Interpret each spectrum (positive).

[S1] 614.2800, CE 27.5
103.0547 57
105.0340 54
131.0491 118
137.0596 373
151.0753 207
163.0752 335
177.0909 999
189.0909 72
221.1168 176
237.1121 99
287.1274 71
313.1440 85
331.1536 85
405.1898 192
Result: C29H44NO13+; most likely C29H40O13 as [M+NH4]+. No structure assigned. Estimated probability 0.99.
Fragment ions: 405.1898: C22H29O7+ | 331.1536: C19H23O5+ | 313.1440: C19H21O4+ | 287.1274: C17H19O4+ | 237.1121: C13H17O4+ | 221.1168: C13H17O3+ | 189.0909: C12H13O2+ | 177.0909: C11H13O2+ | 163.0752: C10H11O2+ | 151.0753: C9H11O2+ | 137.0596: C8H9O2+ | 131.0491: C9H7O+ | 105.0340: C7H5O+ | 103.0547: C8H7+

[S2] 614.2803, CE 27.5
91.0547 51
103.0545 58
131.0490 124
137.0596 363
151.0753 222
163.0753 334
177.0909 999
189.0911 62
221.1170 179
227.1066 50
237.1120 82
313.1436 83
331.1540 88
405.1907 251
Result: C29H44NO13+; most likely C29H40O13 as [M+NH4]+. No structure assigned. Estimated probability 0.99.
Fragment ions: 405.1907: C22H29O7+ | 331.1540: C19H23O5+ | 313.1436: C19H21O4+ | 237.1120: C13H17O4+ | 227.1066: C15H15O2+ | 221.1170: C13H17O3+ | 189.0911: C12H13O2+ | 177.0909: C11H13O2+ | 163.0753: C10H11O2+ | 151.0753: C9H11O2+ | 137.0596: C8H9O2+ | 131.0490: C9H7O+ | 103.0545: C8H7+ | 91.0547: C7H7+

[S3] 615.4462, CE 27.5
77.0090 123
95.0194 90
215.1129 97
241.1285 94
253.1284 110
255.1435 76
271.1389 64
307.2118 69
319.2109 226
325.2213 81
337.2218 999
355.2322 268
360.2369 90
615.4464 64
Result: Not annotated.

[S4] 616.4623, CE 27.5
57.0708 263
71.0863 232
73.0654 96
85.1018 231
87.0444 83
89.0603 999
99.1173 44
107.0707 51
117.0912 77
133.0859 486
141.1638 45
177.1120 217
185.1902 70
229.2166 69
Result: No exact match. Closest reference: Polidocanol, CCCCCCCCCCCCOCCOCCOCCOCCOCCOCCOCCOCCOCCO ([M+NH4]+ 600.4681), shifted by +15.9949 (+O). Likely C30H62O11, observed as [M+NH4]+. Suggests an extra oxygen (hydroxylated or oxidized form). The formula is firmer than the structure.
Fragment ions: 229.2166: C14H29O2+ | 185.1902: C12H25O+ | 177.1120: C8H17O4+ | 133.0859: C6H13O3+ | 117.0912: C6H13O2+ | 107.0707: C4H11O3+ | 99.1173: C7H15+ | 89.0603: C4H9O2+ | 87.0444: C4H7O2+ | 85.1018: C6H13+ | 73.0654: C4H9O+ | 71.0863: C5H11+ | 57.0708: C4H9+

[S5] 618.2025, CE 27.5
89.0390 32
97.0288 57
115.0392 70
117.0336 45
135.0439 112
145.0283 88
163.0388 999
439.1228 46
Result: C26H36NO16+; most likely C26H32O16 as [M+NH4]+. No structure assigned. Estimated probability 0.85.
Fragment ions: 439.1228: C20H23O11+ | 163.0388: C9H7O3+ | 145.0283: C9H5O2+ | 135.0439: C8H7O2+ | 117.0336: C8H5O+ | 115.0392: C5H7O3+ | 97.0288: C5H5O2+

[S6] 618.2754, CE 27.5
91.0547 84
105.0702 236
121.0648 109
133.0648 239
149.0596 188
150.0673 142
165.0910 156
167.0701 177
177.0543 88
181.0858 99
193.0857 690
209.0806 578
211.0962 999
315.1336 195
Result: C28H44NO14+; most likely C28H40O14 as [M+NH4]+. No structure assigned. Estimated probability 1.00.
Fragment ions: 211.0962: C11H15O4+ | 209.0806: C11H13O4+ | 193.0857: C11H13O3+ | 181.0858: C10H13O3+ | 177.0543: C10H9O3+ | 167.0701: C9H11O3+ | 165.0910: C10H13O2+ | 150.0673: C9H10O2+• | 149.0596: C9H9O2+ | 133.0648: C9H9O+ | 121.0648: C8H9O+ | 105.0702: C8H9+ | 91.0547: C7H7+

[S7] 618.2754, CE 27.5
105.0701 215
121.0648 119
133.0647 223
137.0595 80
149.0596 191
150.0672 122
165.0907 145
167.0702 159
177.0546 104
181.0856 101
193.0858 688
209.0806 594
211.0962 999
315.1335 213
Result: C28H44NO14+; most likely C28H40O14 as [M+NH4]+. No structure assigned. Estimated probability 1.00.
Fragment ions: 211.0962: C11H15O4+ | 209.0806: C11H13O4+ | 193.0858: C11H13O3+ | 181.0856: C10H13O3+ | 177.0546: C10H9O3+ | 167.0702: C9H11O3+ | 165.0907: C10H13O2+ | 150.0672: C9H10O2+• | 149.0596: C9H9O2+ | 137.0595: C8H9O2+ | 133.0647: C9H9O+ | 121.0648: C8H9O+ | 105.0701: C8H9+

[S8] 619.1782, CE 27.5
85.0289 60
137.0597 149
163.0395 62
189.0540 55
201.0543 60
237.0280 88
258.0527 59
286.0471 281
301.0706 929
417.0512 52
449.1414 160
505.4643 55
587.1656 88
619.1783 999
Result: No confident match or formula.

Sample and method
Source given for the study: Clematis chinensis
MS platform: Q Exactive
Title: Reference metabolome of Clematis chinensis, several tissues, redundant spectra removed
